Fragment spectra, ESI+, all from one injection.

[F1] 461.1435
picco 107.0490 int. 163 (C7H7O+); picco 108.0443 int. 718; picco 109.0476 int. 63; picco 129.1028 int. 26; picco 137.0594 int. 47 (C8H9O2+); picco 177.0544 int. 53 (C10H9O3+); picco 235.0595 int. 64 (C12H11O5+); picco 279.2823 int. 28; picco 299.0914 int. 60 (C17H15O5+ (C6H10O5 lost)); picco 311.0909 int. 999 (C18H15O5+ (C5H10O5 lost)); picco 312.0912 int. 31; picco 323.0909 int. 38; picco 326.0289 int. 49; picco 337.1058 int. 40 (C20H17O5+ (C3H8O5 lost)); picco 340.0895 int. 48; picco 341.1009 int. 622 (C19H17O6+ (C4H8O4 lost)); picco 351.1209 int. 61 (C21H19O5+ (C2H6O5 lost)); picco 365.1017 int. 359 (C21H17O6+ (C2H8O4 lost)); picco 377.1015 int. 127 (C22H17O6+ (CH8O4 lost)); picco 389.0999 int. 102 (C23H17O6+ (H8O4 lost)); picco 407.1098 int. 55; picco 419.0867 int. 131
Which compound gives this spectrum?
Likely formula C23H24O10 ([M+H]+, ion C23H25O10+). (p = 0.92). Elutes at 9.3 min.

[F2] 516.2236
picco 137.0596 int. 999 (C8H9O2+); picco 138.0633 int. 31; picco 151.0388 int. 30; picco 161.0598 int. 36; picco 177.0546 int. 24; picco 253.0844 int. 23; picco 265.0852 int. 63 (C17H13O3+); picco 267.1007 int. 24; picco 271.0956 int. 33; picco 277.0855 int. 21; picco 285.1117 int. 185 (C17H17O4+); picco 297.1117 int. 139 (C18H17O4+)
Annotation?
Likely formula C27H30O9 ([M+NH4]+, ion C27H34NO9+). (p = 0.94). Elutes at 9.2 min.
Possible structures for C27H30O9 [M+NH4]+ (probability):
0.45 COc1cc(C(CO)C(O)c2cc(OC)c3c(c2)C(CO)C(c2ccc(O)c(OC)c2)O3)ccc1O
0.55 other

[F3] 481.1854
picco 137.0596 int. 999 (C8H9O2+); picco 138.0629 int. 31; picco 161.0594 int. 29; picco 221.0593 int. 22; picco 253.0853 int. 23; picco 265.0855 int. 102 (C17H13O3+); picco 267.1011 int. 22; picco 277.0859 int. 23; picco 285.1116 int. 99 (C17H17O4+ (C10H12O4 lost)); picco 297.1116 int. 103 (C18H17O4+ (C9H12O4 lost))
What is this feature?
Best ion formula, uncertain: C27H29O8+. (p = 0.86). Elutes at 9.1 min.

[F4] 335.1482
picco 107.0490 int. 80 (C7H7O+); picco 123.0436 int. 22; picco 131.0489 int. 37; picco 137.0228 int. 21; picco 137.0595 int. 683 (C8H9O2+ (C10H14O4 lost)); picco 138.0629 int. 39; picco 163.0388 int. 46 (C9H7O3+ (C9H16O3 lost)); picco 163.0750 int. 101 (C10H11O2+ (C8H12O4 lost)); picco 167.0700 int. 999 (C9H11O3+ (C9H12O3 lost)); picco 168.0732 int. 58; picco 193.0852 int. 24; picco 316.0887 int. 46
What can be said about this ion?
Likely formula C18H22O6 ([M+H]+, ion C18H23O6+). (p = 0.99). Elutes at 9.1 min.
Possible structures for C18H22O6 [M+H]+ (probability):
0.10 COc1cc(O)c(CC(O)Cc2ccc(O)c(OC)c2)c(OC)c1
0.90 other

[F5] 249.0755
picco 79.0542 int. 20; picco 117.0698 int. 30; picco 118.0774 int. 140 (C9H10+•); picco 133.0644 int. 65 (C9H9O+ (C4H4O4 lost)); picco 147.0438 int. 300 (C9H7O2+ (C4H6O3 lost)); picco 150.0676 int. 79; picco 160.1246 int. 59; picco 161.0958 int. 999 (C11H13O+ (C2O4 lost)); picco 162.0993 int. 26; picco 176.1197 int. 83; picco 179.0695 int. 180 (C10H11O3+ (C3H2O2 lost)); picco 187.0517 int. 21; picco 196.0573 int. 67; picco 249.0753 int. 67 (C13H13O5+ precursor)
What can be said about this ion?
Best ion formula, uncertain: C13H13O5+. This ion alone may not settle the call. (p = 0.84). Elutes at 9.2 min.

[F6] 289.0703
picco 81.0695 int. 37; picco 93.0696 int. 94 (C7H9+ (C8H4O6 lost)); picco 107.0853 int. 63; picco 119.0853 int. 136; picco 123.0438 int. 121 (C7H7O2+ (C8H6O4 lost)); picco 133.1009 int. 62; picco 137.0594 int. 999 (C8H9O2+ (C7H4O4 lost)); picco 138.0626 int. 221; picco 145.0646 int. 152 (C10H9O+ (C5H4O5 lost)); picco 149.0235 int. 63 (C8H5O3+ (C7H8O3 lost)); picco 153.0542 int. 209 (C8H9O3+ (C7H4O3 lost)); picco 163.1119 int. 64; picco 167.0703 int. 75; picco 173.0594 int. 304 (C11H9O2+ (C4H4O4 lost)); picco 203.0701 int. 142 (C12H11O3+ (C3H2O3 lost)); picco 205.0860 int. 149 (C12H13O3+ (C3O3 lost)); picco 215.0701 int. 68 (C13H11O3+ (C2H2O3 lost)); picco 227.0699 int. 129 (C14H11O3+ (CH2O3 lost)); picco 233.0804 int. 70 (C13H13O4+ (C2O2 lost)); picco 243.0661 int. 139; picco 261.0741 int. 125 (C14H13O5+ (CO lost)); picco 271.0951 int. 37
What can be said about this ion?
Likely formula C15H12O6 ([M+H]+, ion C15H13O6+). (p = 0.91). Elutes at 9.4 min.

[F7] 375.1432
picco 55.0180 int. 63 (C3H3O+); picco 73.0281 int. 55 (C3H5O2+); picco 105.0699 int. 24; picco 119.0493 int. 97 (C8H7O+); picco 133.0643 int. 122 (C9H9O+); picco 137.0596 int. 289 (C8H9O2+); picco 147.0439 int. 621 (C9H7O2+); picco 151.0753 int. 66 (C9H11O2+); picco 161.0596 int. 483 (C10H9O2+); picco 177.0547 int. 24; picco 179.0700 int. 999 (C10H11O3+ (C10H12O4 lost)); picco 180.0737 int. 85; picco 203.0703 int. 28; picco 215.0703 int. 27; picco 253.0849 int. 171 (C16H13O3+ (C4H10O4 lost)); picco 270.0889 int. 51; picco 277.0848 int. 24; picco 285.1115 int. 33; picco 307.0983 int. 26; picco 311.0897 int. 98 (C18H15O5+ (C2H8O2 lost)); picco 325.1056 int. 23; picco 331.0816 int. 63 (C17H15O7+ (C3H8 lost))
Annotation?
Best ion formula, uncertain: C20H23O7+. (p = 0.77). Elutes at 9.3 min.

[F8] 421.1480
picco 85.0283 int. 20 (C4H5O2+); picco 107.0489 int. 999 (C7H7O+); picco 108.0523 int. 44; picco 137.0595 int. 53; picco 165.0544 int. 54 (C9H9O3+); picco 177.0544 int. 109 (C10H9O3+); picco 189.0540 int. 40 (C11H9O3+); picco 191.0698 int. 21 (C11H11O3+); picco 195.0649 int. 210 (C10H11O4+); picco 213.0546 int. 23 (C13H9O3+); picco 219.0647 int. 159 (C12H11O4+); picco 231.0649 int. 59 (C13H11O4+ (C8H14O5 lost)); picco 243.0644 int. 34 (C14H11O4+ (C7H14O5 lost)); picco 271.0959 int. 87 (C16H15O4+ (C5H10O5 lost)); picco 283.0956 int. 31 (C17H15O4+ (C4H10O5 lost)); picco 301.1066 int. 50 (C17H17O5+ (C4H8O4 lost)); picco 307.0964 int. 26; picco 325.1062 int. 29 (C19H17O5+ (C2H8O4 lost)); picco 337.1058 int. 51 (C20H17O5+ (CH8O4 lost)); picco 349.1062 int. 78 (C21H17O5+ (H8O4 lost))
Annotation?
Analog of Nothofagin (O=C(CCc1ccc(O)cc1)c1c(O)cc(O)c(C2OC(CO)C(O)C(O)C2O)c1O); mass difference -15.9949, -O. So [M+H]+ of C21H24O9. Suggests one oxygen fewer (a deoxy form). Treat the relationship as a lead only. Elutes at 9.1 min.

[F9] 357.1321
picco 118.0777 int. 93; picco 133.0645 int. 58 (C9H9O+); picco 137.0593 int. 961 (C8H9O2+); picco 147.0440 int. 64 (C9H7O2+); picco 147.0807 int. 80 (C10H11O+); picco 161.0597 int. 71 (C10H9O2+ (C10H12O4 lost)); picco 161.0956 int. 999 (C11H13O+ (C9H8O5 lost)); picco 162.0677 int. 155 (C10H10O2+•); picco 162.0997 int. 167; picco 175.0753 int. 233 (C11H11O2+ (C9H10O4 lost)); picco 176.1195 int. 342 (C12H16O+•); picco 177.0552 int. 96 (C10H9O3+ (C10H12O3 lost)); picco 177.0906 int. 342 (C11H13O2+ (C9H8O4 lost)); picco 185.0594 int. 57 (C12H9O2+ (C8H12O4 lost)); picco 203.0701 int. 417 (C12H11O3+ (C8H10O3 lost)); picco 215.0703 int. 210 (C13H11O3+ (C7H10O3 lost)); picco 247.0758 int. 60 (C17H11O2+ (C3H10O4 lost)); picco 249.0912 int. 75 (C17H13O2+ (C3H8O4 lost)); picco 249.1843 int. 823; picco 250.1884 int. 87; picco 277.0866 int. 183 (C18H13O3+ (C2H8O3 lost)); picco 307.0966 int. 235 (C19H15O4+ (CH6O2 lost))
Identity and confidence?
Ion formula C20H21O6+; adduct and structure open. (p = 0.94). Elutes at 9.2 min.
Possible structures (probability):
0.08 Pluviatilol, COc1cc(C2OCC3C(c4ccc5c(c4)OCO5)OCC23)ccc1O as [M+H]+
0.04 6-hydroxypinoresinol, COc1cc(C2OCC3C2COC3(O)c2ccc(O)c(OC)c2)ccc1O as [M+H-H2O]+
0.04 Balanophonin, COc1cc(C2Oc3c(OC)cc(C=CC=O)cc3C2CO)ccc1O as [M+H]+
0.84 other

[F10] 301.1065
picco 107.0489 int. 207 (C7H7O+ (C10H10O4 lost)); picco 135.0438 int. 351 (C8H7O2+ (C9H10O3 lost)); picco 137.0595 int. 21; picco 139.0386 int. 94 (C7H7O3+ (C10H10O2 lost)); picco 139.0750 int. 348 (C8H11O2+ (C9H6O3 lost)); picco 147.0437 int. 79 (C9H7O2+ (C8H10O3 lost)); picco 149.0595 int. 56 (C9H9O2+ (C8H8O3 lost)); picco 151.0389 int. 31; picco 163.0386 int. 999 (C9H7O3+ (C8H10O2 lost)); picco 164.0422 int. 30; picco 167.0338 int. 55 (C8H7O4+ (C9H10O lost)); picco 177.0540 int. 106 (C10H9O3+ (C7H8O2 lost)); picco 180.0413 int. 28; picco 213.0907 int. 30; picco 241.0494 int. 34; picco 241.0855 int. 29; picco 245.0804 int. 32; picco 269.0815 int. 65 (C16H13O4+ (CH4O lost)); picco 273.0755 int. 70 (C15H13O5+ (C2H4 lost)); picco 273.1123 int. 60 (C16H17O4+ (CO lost)); picco 286.0474 int. 98; picco 301.1071 int. 88 (C17H17O5+ precursor)
Identity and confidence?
Ion formula C17H17O5+; adduct and structure open. (p = 1.00). Elutes at 9.1 min.

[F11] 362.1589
picco 95.0859 int. 31; picco 107.0488 int. 27; picco 123.0440 int. 478 (C7H7O2+); picco 137.0597 int. 999 (C8H9O2+); picco 138.0635 int. 29; picco 143.0496 int. 24; picco 151.0753 int. 324 (C9H11O2+); picco 153.0548 int. 113 (C8H9O3+); picco 161.0595 int. 592 (C10H9O2+); picco 162.0659 int. 24; picco 163.0749 int. 71 (C10H11O2+ (C9H13NO4 lost)); picco 167.0700 int. 102 (C9H11O3+ (C10H13NO3 lost)); picco 175.0757 int. 40; picco 177.0544 int. 278 (C10H9O3+ (C9H15NO3 lost)); picco 179.0712 int. 24; picco 185.0597 int. 94 (C12H9O2+ (C7H15NO4 lost)); picco 203.0703 int. 215 (C12H11O3+ (C7H13NO3 lost)); picco 205.0859 int. 679 (C12H13O3+ (C7H11NO3 lost)); picco 206.0903 int. 23; picco 291.1013 int. 43 (C19H15O3+ (H9NO3 lost)); picco 309.1134 int. 42; picco 315.0907 int. 28
Annotation?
Likely formula C19H20O6 ([M+NH4]+, ion C19H24NO6+). (p = 0.97). Elutes at 9.2 min.

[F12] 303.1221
picco 121.0646 int. 51 (C8H9O+ (C9H10O4 lost)); picco 123.0439 int. 246 (C7H7O2+ (C10H12O3 lost)); picco 137.0596 int. 118 (C8H9O2+ (C9H10O3 lost)); picco 139.0751 int. 22; picco 147.0439 int. 75 (C9H7O2+ (C8H12O3 lost)); picco 151.0751 int. 999 (C9H11O2+ (C8H8O3 lost)); picco 152.0786 int. 55; picco 165.0545 int. 48 (C9H9O3+ (C8H10O2 lost)); picco 167.0336 int. 36; picco 259.0597 int. 26; picco 285.1117 int. 21
Identity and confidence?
Likely formula C17H18O5 ([M+H]+, ion C17H19O5+). (p = 0.96). Elutes at 9.3 min.

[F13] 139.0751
picco 56.9650 int. 336; picco 65.0385 int. 162 (C5H5+ (C3H6O2 lost)); picco 66.9706 int. 22; picco 69.0698 int. 30; picco 81.0697 int. 45 (C6H9+ (C2H2O2 lost)); picco 83.0486 int. 38; picco 93.0333 int. 121 (C6H5O+ (C2H6O lost)); picco 93.0697 int. 129 (C7H9+ (CH2O2 lost)); picco 94.9823 int. 22; picco 95.0491 int. 61 (C6H7O+ (C2H4O lost)); picco 95.0854 int. 56 (C7H11+ (CO2 lost)); picco 97.0647 int. 28; picco 98.9613 int. 225; picco 111.0439 int. 999 (C6H7O2+ (C2H4 lost)); picco 112.0471 int. 35; picco 116.9714 int. 61; picco 121.0286 int. 28; picco 121.1010 int. 118; picco 122.0237 int. 39; picco 124.0520 int. 130 (C7H8O2+•); picco 126.9676 int. 31; picco 139.0751 int. 971 (C8H11O2+ precursor)
Which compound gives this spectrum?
Likely formula C8H10O2 ([M+H]+, ion C8H11O2+). (p = 0.96). Elutes at 9.2 min.

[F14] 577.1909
picco 67.0540 int. 114 (C5H7+); picco 79.0542 int. 61 (C6H7+); picco 95.0490 int. 166 (C6H7O+); picco 107.0490 int. 999 (C7H7O+); picco 119.0490 int. 41 (C8H7O+); picco 123.0438 int. 656 (C7H7O2+); picco 137.0594 int. 137 (C8H9O2+); picco 141.0545 int. 607 (C7H9O3+); picco 147.0438 int. 148 (C9H7O2+); picco 159.0444 int. 33; picco 167.0701 int. 356 (C9H11O3+); picco 177.0543 int. 61 (C10H9O3+); picco 179.0353 int. 28; picco 193.0487 int. 39; picco 201.0565 int. 36; picco 243.0855 int. 30; picco 253.0863 int. 141 (C16H13O3+); picco 259.0605 int. 99 (C14H11O5+); picco 271.0964 int. 138 (C16H15O4+); picco 281.0800 int. 140 (C17H13O4+); picco 299.0916 int. 29; picco 411.3411 int. 24
Best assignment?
Best ion formula, uncertain: C28H33O13+. (p = 0.84). Elutes at 9.3 min.

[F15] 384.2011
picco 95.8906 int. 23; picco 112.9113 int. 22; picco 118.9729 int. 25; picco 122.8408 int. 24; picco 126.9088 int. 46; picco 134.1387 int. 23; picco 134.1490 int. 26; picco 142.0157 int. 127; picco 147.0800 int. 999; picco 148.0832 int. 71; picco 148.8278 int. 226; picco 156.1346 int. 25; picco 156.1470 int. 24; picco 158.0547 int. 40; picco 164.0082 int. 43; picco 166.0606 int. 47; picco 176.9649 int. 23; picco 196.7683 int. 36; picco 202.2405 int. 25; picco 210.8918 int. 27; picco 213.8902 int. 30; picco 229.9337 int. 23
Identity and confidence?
Unassigned. Elutes at 9.2 min.

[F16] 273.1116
picco 93.0697 int. 56 (C7H9+ (C9H8O4 lost)); picco 95.0858 int. 90 (C7H11+ (C9H6O4 lost)); picco 105.9814 int. 53; picco 107.0489 int. 752 (C7H7O+ (C9H10O3 lost)); picco 116.0157 int. 68; picco 121.0282 int. 955 (C7H5O2+ (C9H12O2 lost)); picco 145.1011 int. 149 (C11H13+ (C5H4O4 lost)); picco 147.0442 int. 100 (C9H7O2+ (C7H10O2 lost)); picco 151.0750 int. 874 (C9H11O2+ (C7H6O2 lost)); picco 152.8932 int. 95; picco 153.0909 int. 124 (C9H13O2+ (C7H4O2 lost)); picco 179.0702 int. 53 (C10H11O3+ (C6H6O lost)); picco 199.0749 int. 498 (C13H11O2+ (C3H6O2 lost)); picco 225.7551 int. 103; picco 227.0698 int. 463 (C14H11O3+ (C2H6O lost)); picco 229.0853 int. 811 (C14H13O3+ (C2H4O lost)); picco 230.0890 int. 55; picco 235.9781 int. 51; picco 255.0653 int. 124; picco 255.1015 int. 132 (C16H15O3+ (H2O lost)); picco 268.7804 int. 116; picco 273.1116 int. 999 (C16H17O4+ precursor)
Identity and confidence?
Ion formula C16H17O4+; adduct and structure open. (p = 0.99). Elutes at 9.3 min.

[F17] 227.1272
picco 121.0646 int. 42 (C8H9O+ (C4H10O3 lost)); picco 128.9505 int. 21; picco 145.9296 int. 46; picco 149.0596 int. 25; picco 151.0751 int. 62 (C9H11O2+ (C3H8O2 lost)); picco 162.0674 int. 61; picco 163.9400 int. 58; picco 166.0624 int. 88; picco 167.0704 int. 91 (C9H11O3+ (C3H8O lost)); picco 168.0776 int. 187 (C9H12O3+•); picco 177.0912 int. 67 (C11H13O2+ (CH6O2 lost)); picco 178.0985 int. 198 (C11H14O2+•); picco 179.0698 int. 24; picco 181.0857 int. 523 (C10H13O3+ (C2H6O lost)); picco 186.2215 int. 71; picco 194.0935 int. 359 (C11H14O3+•); picco 195.0969 int. 24; picco 209.0811 int. 49; picco 209.1170 int. 999 (C12H17O3+ (H2O lost)); picco 210.1203 int. 46
Annotation?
Likely formula C12H18O4 ([M+H]+, ion C12H19O4+). (p = 0.97). Elutes at 9.2 min.
Possible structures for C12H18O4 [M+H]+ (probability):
0.15 3-(3,4,5-trimethoxyphenyl)propan-1-ol, COc1cc(CCCO)cc(OC)c1OC
0.85 other

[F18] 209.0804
picco 55.0181 int. 336 (C3H3O+ (C8H10O3 lost)); picco 59.0492 int. 72; picco 84.9595 int. 190; picco 91.0539 int. 77 (C7H7+ (C4H6O4 lost)); picco 93.0697 int. 148 (C7H9+ (C4H4O4 lost)); picco 103.0540 int. 222 (C8H7+ (C3H6O4 lost)); picco 106.0411 int. 66; picco 107.0490 int. 82 (C7H7O+ (C4H6O3 lost)); picco 117.0334 int. 88 (C8H5O+ (C3H8O3 lost)); picco 121.0646 int. 631 (C8H9O+ (C3H4O3 lost)); picco 131.0490 int. 193 (C9H7O+ (C2H6O3 lost)); picco 145.0283 int. 427 (C9H5O2+ (C2H8O2 lost)); picco 149.0594 int. 656 (C9H9O2+ (C2H4O2 lost)); picco 153.0540 int. 134 (C8H9O3+ (C3H4O lost)); picco 163.0751 int. 73; picco 166.0626 int. 69; picco 177.0543 int. 999 (C10H9O3+ (CH4O lost)); picco 178.0581 int. 89; picco 181.0856 int. 256; picco 191.0699 int. 553 (C11H11O3+ (H2O lost)); picco 194.0935 int. 101; picco 209.0807 int. 498 (C11H13O4+ precursor)
Which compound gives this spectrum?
Formula C11H12O4, ion [M+H]+. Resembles Sinapaldehyde (COc1cc(C=CC=O)cc(OC)c1O) but not peak for peak; possibly an isomer. (Phenols). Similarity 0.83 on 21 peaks. Elutes at 9.3 min.

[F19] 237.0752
picco 89.0596 int. 33; picco 93.0698 int. 67 (C7H9+ (C5H4O5 lost)); picco 105.0700 int. 149 (C8H9+ (C4H4O5 lost)); picco 109.1011 int. 35; picco 119.0856 int. 32; picco 121.0651 int. 36; picco 121.1011 int. 36; picco 131.0490 int. 239 (C9H7O+ (C3H6O4 lost)); picco 133.0645 int. 153 (C9H9O+ (C3H4O4 lost)); picco 145.1012 int. 31; picco 149.0594 int. 159 (C9H9O2+ (C3H4O3 lost)); picco 159.0441 int. 37; picco 161.0595 int. 202 (C10H9O2+ (C2H4O3 lost)); picco 177.0546 int. 294 (C10H9O3+ (C2H4O2 lost)); picco 191.0702 int. 391 (C11H11O3+ (CH2O2 lost)); picco 205.0494 int. 240 (C11H9O4+ (CH4O lost)); picco 207.0288 int. 119 (C10H7O5+ (C2H6 lost)); picco 209.0811 int. 181 (C11H13O4+ (CO lost)); picco 219.1014 int. 37; picco 222.0520 int. 999 (C11H10O5+•); picco 223.0551 int. 72; picco 237.0754 int. 879 (C12H13O5+ precursor)
What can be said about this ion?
Likely formula C12H12O5 ([M+H]+, ion C12H13O5+). (p = 0.94). Elutes at 9.4 min.

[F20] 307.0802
picco 109.0282 int. 35; picco 117.0697 int. 47 (C9H9+ (C6H6O7 lost)); picco 145.0645 int. 193 (C10H9O+ (C5H6O6 lost)); picco 173.0595 int. 588 (C11H9O2+ (C4H6O5 lost)); picco 190.0622 int. 58; picco 201.0540 int. 120 (C12H9O3+ (C3H6O4 lost)); picco 203.0701 int. 288 (C12H11O3+ (C3H4O4 lost)); picco 205.0855 int. 400 (C12H13O3+ (C3H2O4 lost)); picco 215.0688 int. 26; picco 229.0494 int. 133 (C13H9O4+ (C2H6O3 lost)); picco 233.0805 int. 317 (C13H13O4+ (C2H2O3 lost)); picco 243.0656 int. 39; picco 261.0751 int. 999 (C14H13O5+ (CH2O2 lost)); picco 262.0791 int. 82
What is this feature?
Ion formula C15H15O7+; adduct and structure open. (p = 0.98). Elutes at 9.3 min.

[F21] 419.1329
picco 108.0446 int. 292; picco 137.0590 int. 39; picco 147.0444 int. 149 (C9H7O2+); picco 149.0231 int. 298 (C8H5O3+); picco 151.0759 int. 53; picco 165.0551 int. 129; picco 177.0182 int. 37 (C9H5O4+); picco 179.0336 int. 999 (C9H7O4+); picco 203.0338 int. 324 (C11H7O4+); picco 215.0339 int. 162 (C12H7O4+); picco 217.0492 int. 44 (C12H9O4+); picco 233.0444 int. 132 (C12H9O5+ (C9H14O4 lost)); picco 237.0757 int. 101; picco 245.0443 int. 151 (C13H9O5+ (C8H14O4 lost)); picco 269.0797 int. 225 (C16H13O4+ (C5H10O5 lost)); picco 279.2505 int. 30; picco 281.0807 int. 98 (C17H13O4+ (C4H10O5 lost)); picco 299.0919 int. 212 (C17H15O5+ (C4H8O4 lost)); picco 323.0897 int. 302 (C19H15O5+ (C2H8O4 lost)); picco 326.0298 int. 48; picco 335.0925 int. 142 (C20H15O5+ (CH8O4 lost)); picco 347.0902 int. 290 (C21H15O5+ (H8O4 lost))
What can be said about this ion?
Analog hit: Hemiphloin | O=C1CC(c2ccc(O)cc2)Oc2cc(O)c(C3OC(CO)C(O)C(O)C3O)c(O)c21 | [M+H]+ | delta -15.9949 | -O. Formula C21H22O9, [M+H]+. Treat the relationship as a lead only. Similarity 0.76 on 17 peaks. Elutes at 9.4 min.

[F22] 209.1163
picco 59.0491 int. 140 (C3H7O+ (C9H10O2 lost)); picco 84.9596 int. 521; picco 93.0699 int. 45 (C7H9+ (C5H8O3 lost)); picco 107.0489 int. 38 (C7H7O+ (C5H10O2 lost)); picco 109.0645 int. 40 (C7H9O+ (C5H8O2 lost)); picco 121.0647 int. 195 (C8H9O+ (C4H8O2 lost)); picco 125.9861 int. 66; picco 149.0596 int. 230 (C9H9O2+ (C3H8O lost)); picco 149.0956 int. 45 (C10H13O+ (C2H4O2 lost)); picco 151.0757 int. 45 (C9H11O2+ (C3H6O lost)); picco 162.0671 int. 72; picco 166.0624 int. 149 (C9H10O3+•); picco 167.0700 int. 39 (C9H11O3+ (C3H6 lost)); picco 168.0779 int. 292 (C9H12O3+•); picco 177.0546 int. 75; picco 177.0906 int. 71 (C11H13O2+ (CH4O lost)); picco 178.0989 int. 466 (C11H14O2+•); picco 179.0701 int. 53 (C10H11O3+ (C2H6 lost)); picco 181.0855 int. 750 (C10H13O3+ (C2H4 lost)); picco 182.0897 int. 52; picco 194.0936 int. 616 (C11H14O3+•); picco 209.1169 int. 999 (C12H17O3+ precursor)
What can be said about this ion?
Ion formula C12H17O3+; adduct and structure open. (p = 1.00). Elutes at 9.2 min.
Possible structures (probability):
0.05 alpha-Asarone, CC=Cc1cc(OC)c(OC)cc1OC as [M+H]+
0.05 Isoelemicin, CC=Cc1cc(OC)c(OC)c(OC)c1 as [M+H]+
0.03 1-(3,4,5-trimethoxyphenyl)propan-2-ol, COc1cc(CC(C)O)cc(OC)c1OC as [M+H-H2O]+ (in silico)
0.87 other

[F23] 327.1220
picco 98.9841 int. 278; picco 123.0438 int. 999 (C7H7O2+); picco 137.0596 int. 564 (C8H9O2+ (C11H10O3 lost)); picco 143.0490 int. 61 (C10H7O+ (C9H12O4 lost)); picco 151.0390 int. 158 (C8H7O3+ (C11H12O2 lost)); picco 151.0751 int. 195 (C9H11O2+ (C10H8O3 lost)); picco 161.0594 int. 710 (C10H9O2+ (C9H10O3 lost)); picco 163.0753 int. 185 (C10H11O2+ (C9H8O3 lost)); picco 167.0701 int. 49 (C9H11O3+ (C10H8O2 lost)); picco 177.0545 int. 109 (C10H9O3+ (C9H10O2 lost)); picco 185.0601 int. 53 (C12H9O2+ (C7H10O3 lost)); picco 203.0696 int. 110 (C12H11O3+ (C7H8O2 lost)); picco 205.0855 int. 644 (C12H13O3+ (C7H6O2 lost)); picco 221.0799 int. 101 (C12H13O4+ (C7H6O lost)); picco 231.0646 int. 370 (C13H11O4+ (C6H8O lost)); picco 232.0685 int. 51; picco 249.0761 int. 115 (C13H13O5+ (C6H6 lost)); picco 277.0708 int. 63; picco 283.0957 int. 64 (C17H15O4+ (C2H4O lost)); picco 299.1274 int. 172 (C18H19O4+ (CO lost)); picco 309.1118 int. 51 (C19H17O4+ (H2O lost)); picco 327.1216 int. 60 (C19H19O5+ precursor)
Best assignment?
Best ion formula, uncertain: C19H19O5+. (p = 0.84). Elutes at 9.3 min.

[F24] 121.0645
picco 79.0175 int. 171 (C5H3O+ (C3H6 lost)); picco 79.0540 int. 174 (C6H7+ (C2H2O lost)); picco 91.0540 int. 819 (C7H7+ (CH2O lost)); picco 93.0697 int. 599 (C7H9+ (CO lost)); picco 94.0412 int. 209 (C6H6O+•); picco 105.0331 int. 96 (C7H5O+ (CH4 lost)); picco 105.0695 int. 118; picco 107.0127 int. 184; picco 115.9638 int. 86; picco 121.0645 int. 999 (C8H9O+ precursor)
Identity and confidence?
Ion formula C8H9O+; adduct and structure open. (p = 1.00). Elutes at 9.3 min.

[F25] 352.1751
picco 131.0489 int. 30; picco 137.0594 int. 964 (C8H9O2+); picco 138.0627 int. 43; picco 163.0389 int. 22; picco 163.0750 int. 184 (C10H11O2+ (C8H15NO4 lost)); picco 167.0699 int. 999 (C9H11O3+ (C9H15NO3 lost)); picco 168.0733 int. 57; picco 193.0857 int. 49 (C11H13O3+ (C7H13NO3 lost))
What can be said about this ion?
Likely formula C18H22O6 ([M+NH4]+, ion C18H26NO6+). Likely class: Linear 1,3-diarylpropanoids. (p = 0.99). Elutes at 9.1 min.
Possible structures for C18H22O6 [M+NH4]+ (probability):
0.45 COc1cc(O)c(CC(O)Cc2ccc(O)c(OC)c2)c(OC)c1
0.55 other

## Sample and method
Organisms in the study include: Aspergillaceae sp., Meruliaceae sp.
MS platform: Q Exactive Plus
Preparation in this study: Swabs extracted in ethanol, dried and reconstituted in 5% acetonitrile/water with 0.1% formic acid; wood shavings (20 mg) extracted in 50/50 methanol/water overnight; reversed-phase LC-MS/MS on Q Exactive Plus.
Extract: 50/50 methanol/water
Material: unwetted wood shavings
Project: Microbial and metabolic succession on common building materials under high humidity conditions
Tags: metabolomics, built environment, wood
Repository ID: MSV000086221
